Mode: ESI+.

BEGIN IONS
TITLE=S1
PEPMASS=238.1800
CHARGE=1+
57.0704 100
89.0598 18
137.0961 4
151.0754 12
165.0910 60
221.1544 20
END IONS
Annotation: Fragment formulas: 165.0910 C10H13O2+, 57.0704 C4H9+. The ion is C14H24NO2+. (p = 1.00). Eluted at 6.0 min.

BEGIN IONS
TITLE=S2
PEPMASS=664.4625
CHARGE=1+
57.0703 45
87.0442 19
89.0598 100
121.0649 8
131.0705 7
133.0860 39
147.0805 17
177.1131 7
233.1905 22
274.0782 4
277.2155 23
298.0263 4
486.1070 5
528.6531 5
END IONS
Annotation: Fragments: 277.2155 C18H29O2+, 233.1905 C16H25O+, 133.0860 C6H13O3+, 89.0598 C4H9O2+, 87.0442 C4H7O2+, 57.0703 C4H9+. Ion C34H66NO11+, likely [M+NH4]+ of C34H62O11; structure open. (p = 0.96). Eluted at 6.3 min.
Chance of each structure for C34H62O11 [M+NH4]+: Oxtoxynol-10, CC(C)(C)CC(C)(C)c1ccc(OCCOCCOCCOCCOCCOCCOCCOCCOCCOCCO)cc1 (0.48) | CCCCCCCCc1ccc(OCCOCCOCCOCCOCCOCCOCCOCCOCCOCCO)cc1 (0.10) | not listed (0.42)

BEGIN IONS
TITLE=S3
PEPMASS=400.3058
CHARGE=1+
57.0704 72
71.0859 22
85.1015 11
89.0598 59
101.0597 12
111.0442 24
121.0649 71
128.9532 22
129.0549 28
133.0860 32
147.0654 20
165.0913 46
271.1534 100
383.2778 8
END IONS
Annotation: Fragment formulas: 271.1534 C14H23O5+, 57.0704 C4H9+. Ion C22H42NO5+, likely [M+NH4]+ of C22H38O5; structure open. Class: Benzene and substituted derivatives. (p = 0.96). Eluted at 6.4 min.
Chance of each structure for C22H38O5 [M+NH4]+: Triton X-45(n=4), CC(C)(C)CC(C)(C)c1ccc(OCCOCCOCCOCCO)cc1 (0.28) | not listed (0.72)

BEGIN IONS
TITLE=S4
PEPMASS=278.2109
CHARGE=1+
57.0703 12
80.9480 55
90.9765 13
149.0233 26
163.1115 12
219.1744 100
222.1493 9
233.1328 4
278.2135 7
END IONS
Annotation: The ion is C17H28NO2+. (p = 0.99). Eluted at 6.4 min.

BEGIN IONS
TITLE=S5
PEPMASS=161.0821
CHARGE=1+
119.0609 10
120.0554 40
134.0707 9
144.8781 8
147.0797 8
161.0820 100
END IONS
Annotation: Fragments: 120.0554 C6H6N3+, 119.0609 C7H7N2+. The ion is C8H9N4+. (p = 0.99). Eluted at 6.7 min.

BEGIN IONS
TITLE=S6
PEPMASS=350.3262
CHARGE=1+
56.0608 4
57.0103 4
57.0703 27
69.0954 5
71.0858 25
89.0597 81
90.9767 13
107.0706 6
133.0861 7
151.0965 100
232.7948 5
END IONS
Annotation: Assigned ions: 151.0965 C6H15O4+, 107.0706 C4H11O3+, 71.0858 C5H11+, 57.0703 C4H9+. Ion C19H44NO4+, likely [M+NH4]+ of C19H40O4; structure open. Class: Organooxygen compounds. (p = 0.93). Eluted at 7.4 min.
Chance of each structure for C19H40O4 [M+NH4]+: 2-[2-(2-tridecoxyethoxy)ethoxy]ethanol, CCCCCCCCCCCCCOCCOCCOCCO (0.50) | 2-[2-(2-tridecan-2-yloxyethoxy)ethoxy]ethanol, CCCCCCCCCCCC(C)OCCOCCOCCO (0.09) | not listed (0.41)

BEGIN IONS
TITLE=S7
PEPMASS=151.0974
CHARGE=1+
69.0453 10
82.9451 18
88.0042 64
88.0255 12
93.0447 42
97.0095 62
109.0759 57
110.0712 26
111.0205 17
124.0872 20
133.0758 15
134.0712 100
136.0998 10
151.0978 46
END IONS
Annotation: Peaks explained: 134.0712 C7H8N3+, 110.0712 C5H8N3+, 109.0759 C6H9N2+, 93.0447 C5H5N2+. The ion is C7H11N4+. (p = 0.99). Eluted at 9.4 min.
Chance of each structure for C7H10N4 [M+H]+: 5-ethanimidoyl-2-methylpyrimidin-4-amine, CC(=N)c1cnc(C)nc1N (0.17) | not listed (0.83)

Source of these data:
Mass spectrometer: Q Exactive
Run type: blank
Method: C18 RP UHPLC positive, Q Exactive
Data set: Neurogerm Core buffer-stored samples.
Repository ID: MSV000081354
